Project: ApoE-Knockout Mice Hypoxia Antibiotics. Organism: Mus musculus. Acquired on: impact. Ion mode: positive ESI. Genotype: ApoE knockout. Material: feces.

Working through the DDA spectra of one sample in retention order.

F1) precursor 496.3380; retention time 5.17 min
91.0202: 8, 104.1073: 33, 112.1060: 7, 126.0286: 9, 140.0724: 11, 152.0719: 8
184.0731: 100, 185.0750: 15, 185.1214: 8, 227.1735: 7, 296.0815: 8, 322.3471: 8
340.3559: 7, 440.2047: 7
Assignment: lysophosphatidylcholine; LPC 16:0; C24H50NO7P; [M+H]+. The spectrum gives chain length, not branching or attachment site.
Assigned peaks: 104.1073 C5H14NO+; 184.0731 C5H15NO4P+; 322.3471 C22H44N+; 340.3559 C22H46NO+

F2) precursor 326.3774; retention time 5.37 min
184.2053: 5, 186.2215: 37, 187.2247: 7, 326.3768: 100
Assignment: Didecyl-dimethylammonium, CCCCCCCCCC[N+](C)(C)CCCCCCCCCC or a close isomer (C22H48N, [M]+). (p = 0.95).
Assigned peaks: 184.2053 C12H26N+; 186.2215 C12H28N+; 326.3768 C22H48N+ (precursor)
Candidates for C22H48N [M]+, with the chance of each: 0.48 Didecyl-dimethylammonium, CCCCCCCCCC[N+](C)(C)CCCCCCCCCC; 0.52 something else

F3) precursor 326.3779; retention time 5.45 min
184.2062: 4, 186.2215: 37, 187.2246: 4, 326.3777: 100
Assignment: Didecyl-dimethylammonium, CCCCCCCCCC[N+](C)(C)CCCCCCCCCC or a close isomer (C22H48N, [M]+). (p = 0.95).
Assigned peaks: 184.2062 C12H26N+; 186.2215 C12H28N+; 326.3777 C22H48N+ (precursor)
Candidates for C22H48N [M]+, with the chance of each: 0.48 Didecyl-dimethylammonium, CCCCCCCCCC[N+](C)(C)CCCCCCCCCC; 0.52 something else

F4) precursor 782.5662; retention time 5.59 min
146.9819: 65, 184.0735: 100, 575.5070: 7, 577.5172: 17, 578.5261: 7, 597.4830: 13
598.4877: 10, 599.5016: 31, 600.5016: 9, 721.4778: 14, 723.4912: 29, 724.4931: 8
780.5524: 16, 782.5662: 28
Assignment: Ion formula C42H82NNaO8P+; adduct and structure open. Likely class: Glycerophospholipids. (p = 1.00).
Assigned peaks: 146.9819 C2H5NaO4P+; 723.4912 C39H73NaO8P+; 782.5662 C42H82NNaO8P+ (precursor)

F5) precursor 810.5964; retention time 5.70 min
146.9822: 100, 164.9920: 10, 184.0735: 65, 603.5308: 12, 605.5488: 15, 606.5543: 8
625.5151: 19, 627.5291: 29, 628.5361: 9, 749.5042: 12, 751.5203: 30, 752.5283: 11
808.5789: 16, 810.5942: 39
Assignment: Ion formula C44H86NNaO8P+; adduct and structure open. Likely class: Glycerophospholipids. (p = 0.95).
Assigned peaks: 146.9822 C2H5NaO4P+; 164.9920 C2H7NaO5P+; 627.5291 C39H72NaO4+; 628.5361 C35H76NNaO4P+; 751.5203 C41H77NaO8P+; 810.5942 C44H86NNaO8P+ (precursor)

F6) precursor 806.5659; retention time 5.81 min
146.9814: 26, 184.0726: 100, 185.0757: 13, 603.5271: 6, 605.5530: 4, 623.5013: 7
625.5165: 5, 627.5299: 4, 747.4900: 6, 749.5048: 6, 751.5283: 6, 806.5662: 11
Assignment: Likely formula C46H80NO8P ([M+H]+, ion C46H81NO8P+). (p = 0.91).
Assigned peaks: 184.0726 C5H15NO4P+; 806.5662 C46H81NO8P+ (precursor)

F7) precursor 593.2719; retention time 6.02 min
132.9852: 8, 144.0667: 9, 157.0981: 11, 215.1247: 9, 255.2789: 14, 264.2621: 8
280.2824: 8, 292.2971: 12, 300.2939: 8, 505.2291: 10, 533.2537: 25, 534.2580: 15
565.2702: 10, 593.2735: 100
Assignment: Unassigned.

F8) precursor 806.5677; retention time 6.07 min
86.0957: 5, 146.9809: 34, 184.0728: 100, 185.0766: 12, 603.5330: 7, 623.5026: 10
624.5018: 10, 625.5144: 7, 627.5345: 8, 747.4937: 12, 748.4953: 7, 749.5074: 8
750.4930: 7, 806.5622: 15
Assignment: Likely formula C46H80NO8P ([M+H]+, ion C46H81NO8P+). Likely class: Glycerophospholipids. (p = 0.91).
Assigned peaks: 86.0957 C5H12N+; 184.0728 C5H15NO4P+; 603.5330 C39H71O4+; 625.5144 C34H74O7P+; 627.5345 C41H71O4+; 747.4937 C43H72O8P+; 749.5074 C43H74O8P+; 806.5622 C46H81NO8P+ (precursor)

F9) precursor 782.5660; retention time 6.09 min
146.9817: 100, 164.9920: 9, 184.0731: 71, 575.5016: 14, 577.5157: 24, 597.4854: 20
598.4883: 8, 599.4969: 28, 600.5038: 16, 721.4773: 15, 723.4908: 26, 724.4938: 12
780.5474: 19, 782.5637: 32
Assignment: Likely formula C42H82NO8P ([M+Na]+, ion C42H82NNaO8P+). (p = 0.93).
Assigned peaks: 146.9817 C2H5NaO4P+; 164.9920 C2H7NaO5P+; 723.4908 C39H73NaO8P+; 782.5637 C42H82NNaO8P+ (precursor)

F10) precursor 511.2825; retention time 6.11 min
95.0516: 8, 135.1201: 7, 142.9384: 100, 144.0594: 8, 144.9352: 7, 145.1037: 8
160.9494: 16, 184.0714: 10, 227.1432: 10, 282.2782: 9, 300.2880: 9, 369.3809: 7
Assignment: Unassigned.

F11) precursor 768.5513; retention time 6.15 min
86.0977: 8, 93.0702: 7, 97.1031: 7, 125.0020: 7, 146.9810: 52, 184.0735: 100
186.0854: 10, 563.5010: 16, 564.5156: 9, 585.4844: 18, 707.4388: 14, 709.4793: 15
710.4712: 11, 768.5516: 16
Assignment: Likely formula C43H78NO8P ([M+H]+, ion C43H79NO8P+). Likely class: Glycerophospholipids. (p = 0.92).
Assigned peaks: 93.0702 C7H9+; 184.0735 C5H15NO4P+; 563.5010 C36H67O4+; 564.5156 C39H66NO+; 585.4844 C38H65O4+; 709.4793 C40H70O8P+; 710.4712 C39H69NO8P+; 768.5516 C43H79NO8P+ (precursor)

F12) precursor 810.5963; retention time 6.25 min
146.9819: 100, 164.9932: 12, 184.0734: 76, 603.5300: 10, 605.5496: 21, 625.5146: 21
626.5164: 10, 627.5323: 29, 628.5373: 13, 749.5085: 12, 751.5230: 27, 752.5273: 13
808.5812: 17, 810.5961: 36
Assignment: Ion formula C44H86NNaO8P+; adduct and structure open. (p = 0.95).
Assigned peaks: 146.9819 C2H5NaO4P+; 603.5300 C37H72NaO4+; 751.5230 C41H77NaO8P+; 810.5961 C44H86NNaO8P+ (precursor)

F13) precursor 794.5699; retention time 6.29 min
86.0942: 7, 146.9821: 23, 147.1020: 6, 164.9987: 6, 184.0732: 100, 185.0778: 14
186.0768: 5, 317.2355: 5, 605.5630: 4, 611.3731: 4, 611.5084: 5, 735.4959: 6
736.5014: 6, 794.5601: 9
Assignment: Likely formula C45H80NO8P ([M+H]+, ion C45H81NO8P+). (p = 0.97).
Assigned peaks: 147.1020 C7H15O3+; 184.0732 C5H15NO4P+; 735.4959 C42H72O8P+; 794.5601 C45H81NO8P+ (precursor)

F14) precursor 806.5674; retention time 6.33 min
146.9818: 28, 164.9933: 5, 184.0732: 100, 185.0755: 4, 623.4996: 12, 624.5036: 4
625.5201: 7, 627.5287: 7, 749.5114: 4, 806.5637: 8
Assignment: Likely formula C46H80NO8P ([M+H]+, ion C46H81NO8P+). Likely class: Glycerophospholipids. (p = 0.92).
Assigned peaks: 184.0732 C5H15NO4P+; 749.5114 C43H74O8P+; 806.5637 C46H81NO8P+ (precursor)

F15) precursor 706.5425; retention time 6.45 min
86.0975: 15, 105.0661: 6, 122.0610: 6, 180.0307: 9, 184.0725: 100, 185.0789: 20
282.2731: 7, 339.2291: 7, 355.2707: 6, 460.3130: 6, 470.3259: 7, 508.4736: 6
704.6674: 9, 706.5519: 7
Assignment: No confident match or formula.

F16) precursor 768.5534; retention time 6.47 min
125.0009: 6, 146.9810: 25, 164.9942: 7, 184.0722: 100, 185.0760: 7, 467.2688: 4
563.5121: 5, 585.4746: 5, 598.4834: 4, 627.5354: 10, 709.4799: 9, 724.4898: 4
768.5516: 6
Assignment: Ion formula C43H79NO8P+; adduct and structure open. (p = 0.99).
Assigned peaks: 164.9942 C4H6O5P+; 184.0722 C5H15NO4P+; 598.4834 C38H64NO4+; 627.5354 C41H71O4+; 709.4799 C40H70O8P+; 724.4898 C40H71NO8P+; 768.5516 C43H79NO8P+ (precursor)

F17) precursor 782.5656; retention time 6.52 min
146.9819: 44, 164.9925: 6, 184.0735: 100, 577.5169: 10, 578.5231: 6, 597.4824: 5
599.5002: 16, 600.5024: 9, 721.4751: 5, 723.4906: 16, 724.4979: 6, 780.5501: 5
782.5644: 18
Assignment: Ion formula C42H82NNaO8P+; adduct and structure open. (p = 0.97).
Assigned peaks: 146.9819 C2H5NaO4P+; 164.9925 C2H7NaO5P+; 723.4906 C39H73NaO8P+; 782.5644 C42H82NNaO8P+ (precursor)

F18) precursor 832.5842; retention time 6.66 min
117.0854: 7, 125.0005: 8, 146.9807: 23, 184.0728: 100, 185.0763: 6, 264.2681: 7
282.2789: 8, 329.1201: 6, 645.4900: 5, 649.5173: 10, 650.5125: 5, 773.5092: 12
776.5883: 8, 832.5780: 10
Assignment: Likely formula C48H82NO8P ([M+H]+, ion C48H83NO8P+). Likely class: Glycerophospholipids. (p = 0.94).
Assigned peaks: 125.0005 C2H6O4P+; 184.0728 C5H15NO4P+; 264.2681 C18H34N+; 282.2789 C18H36NO+; 773.5092 C45H74O8P+; 832.5780 C48H83NO8P+ (precursor)

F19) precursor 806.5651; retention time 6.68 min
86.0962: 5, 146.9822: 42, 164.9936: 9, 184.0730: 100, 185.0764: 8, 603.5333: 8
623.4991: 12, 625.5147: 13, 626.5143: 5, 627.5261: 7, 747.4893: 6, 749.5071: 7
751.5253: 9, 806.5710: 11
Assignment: Likely formula C46H80NO8P ([M+H]+, ion C46H81NO8P+). (p = 0.91).
Assigned peaks: 86.0962 C5H12N+; 164.9936 C4H6O5P+; 184.0730 C5H15NO4P+; 603.5333 C39H71O4+; 625.5147 C34H74O7P+; 626.5143 C40H68NO4+; 749.5071 C43H74O8P+; 751.5253 C43H76O8P+; 806.5710 C46H81NO8P+ (precursor)

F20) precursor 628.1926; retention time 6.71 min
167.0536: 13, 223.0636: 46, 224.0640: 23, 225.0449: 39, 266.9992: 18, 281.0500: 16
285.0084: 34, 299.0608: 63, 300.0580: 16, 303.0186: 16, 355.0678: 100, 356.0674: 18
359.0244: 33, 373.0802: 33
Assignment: Unassigned.

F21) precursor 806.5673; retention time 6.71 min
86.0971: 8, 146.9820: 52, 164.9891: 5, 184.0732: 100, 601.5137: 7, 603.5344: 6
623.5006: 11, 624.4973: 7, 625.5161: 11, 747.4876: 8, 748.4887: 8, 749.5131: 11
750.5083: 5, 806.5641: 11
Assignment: Likely formula C46H80NO8P ([M+H]+, ion C46H81NO8P+). (p = 0.91).
Assigned peaks: 86.0971 C5H12N+; 184.0732 C5H15NO4P+; 603.5344 C39H71O4+; 748.4887 C42H71NO8P+; 750.5083 C42H73NO8P+; 806.5641 C46H81NO8P+ (precursor)

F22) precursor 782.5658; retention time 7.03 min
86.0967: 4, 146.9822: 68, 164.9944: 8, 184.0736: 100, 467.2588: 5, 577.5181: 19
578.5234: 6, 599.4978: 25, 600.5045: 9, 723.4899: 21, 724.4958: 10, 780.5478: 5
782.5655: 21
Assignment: Ion formula C42H82NNaO8P+; adduct and structure open. (p = 1.00).
Assigned peaks: 86.0967 C5H12N+; 146.9822 C2H5NaO4P+; 599.4978 C37H68NaO4+; 723.4899 C39H73NaO8P+; 782.5655 C42H82NNaO8P+ (precursor)

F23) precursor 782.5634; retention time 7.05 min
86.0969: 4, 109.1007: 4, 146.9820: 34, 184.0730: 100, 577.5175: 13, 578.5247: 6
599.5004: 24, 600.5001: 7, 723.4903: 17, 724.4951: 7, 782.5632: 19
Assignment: Ion formula C42H82NNaO8P+; adduct and structure open. Likely class: Glycerophospholipids. (p = 0.97).
Assigned peaks: 86.0969 C5H12N+; 109.1007 C8H13+; 146.9820 C2H5NaO4P+; 723.4903 C39H73NaO8P+; 782.5632 C42H82NNaO8P+ (precursor)

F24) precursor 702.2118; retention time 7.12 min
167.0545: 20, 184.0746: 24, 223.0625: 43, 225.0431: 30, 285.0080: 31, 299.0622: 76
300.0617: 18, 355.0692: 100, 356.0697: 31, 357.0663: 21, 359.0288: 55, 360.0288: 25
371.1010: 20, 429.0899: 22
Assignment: Not annotated.

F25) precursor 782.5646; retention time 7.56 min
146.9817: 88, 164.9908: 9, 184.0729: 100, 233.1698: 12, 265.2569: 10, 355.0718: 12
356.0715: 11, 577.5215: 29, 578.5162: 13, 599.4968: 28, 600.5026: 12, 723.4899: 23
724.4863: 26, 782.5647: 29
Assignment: Ion formula C42H82NNaO8P+; adduct and structure open. Likely class: Glycerophospholipids. (p = 1.00).
Assigned peaks: 146.9817 C2H5NaO4P+; 577.5215 C40H67NO+•; 723.4899 C39H73NaO8P+; 724.4863 C38H72NNaO8P+; 782.5647 C42H82NNaO8P+ (precursor)

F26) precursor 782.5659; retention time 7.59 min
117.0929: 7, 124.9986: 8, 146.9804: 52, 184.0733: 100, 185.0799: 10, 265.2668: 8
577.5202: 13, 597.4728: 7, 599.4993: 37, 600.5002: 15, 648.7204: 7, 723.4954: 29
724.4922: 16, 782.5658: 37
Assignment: Ion formula C42H82NNaO8P+; adduct and structure open. (p = 1.00).
Assigned peaks: 185.0799 C9H13O4+; 723.4954 C39H73NaO8P+; 782.5658 C42H82NNaO8P+ (precursor)

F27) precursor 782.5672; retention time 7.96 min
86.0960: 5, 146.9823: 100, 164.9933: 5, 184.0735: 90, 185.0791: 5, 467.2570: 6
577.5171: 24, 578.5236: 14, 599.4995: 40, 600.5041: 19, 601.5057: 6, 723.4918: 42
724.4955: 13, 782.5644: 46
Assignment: Ion formula C42H82NNaO8P+; adduct and structure open. (p = 1.00).
Assigned peaks: 86.0960 C5H12N+; 146.9823 C2H5NaO4P+; 723.4918 C39H73NaO8P+; 782.5644 C42H82NNaO8P+ (precursor)

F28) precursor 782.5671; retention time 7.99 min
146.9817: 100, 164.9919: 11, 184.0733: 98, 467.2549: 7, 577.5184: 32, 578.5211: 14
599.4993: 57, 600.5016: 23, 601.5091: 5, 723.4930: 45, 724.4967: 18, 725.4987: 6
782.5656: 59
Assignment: Ion formula C42H82NNaO8P+; adduct and structure open. (p = 1.00).
Assigned peaks: 146.9817 C2H5NaO4P+; 164.9919 C2H7NaO5P+; 467.2549 C23H41NaO6P+; 599.4993 C37H68NaO4+; 723.4930 C39H73NaO8P+; 782.5656 C42H82NNaO8P+ (precursor)
